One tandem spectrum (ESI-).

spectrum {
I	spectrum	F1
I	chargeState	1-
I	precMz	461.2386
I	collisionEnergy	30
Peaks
59.014|100 = C2H3O2-
97.066|22 = C6H9O-
80.886|21
67.983|20
}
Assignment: Ion formula C22H37O10-; adduct and structure open. (p = 1.00). RT 1128 s.

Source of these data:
Organism or sample type: Caenorhabditis elegans
Instrument: Thermo Orbitrap ID-X Tribrid
Sample: method: negative mode lipidomics, C18; genotype: osm-8(dr170) mutant; material: whole worms (day 1 adults); time: day 1 adult; medium: NGM plates with OP50, 51 mM NaCl; chromatography: Reversed phase; Thermo Accucore Vanquish C18+ UHPLC (100 x 2.1mm, 1.5um)
Project: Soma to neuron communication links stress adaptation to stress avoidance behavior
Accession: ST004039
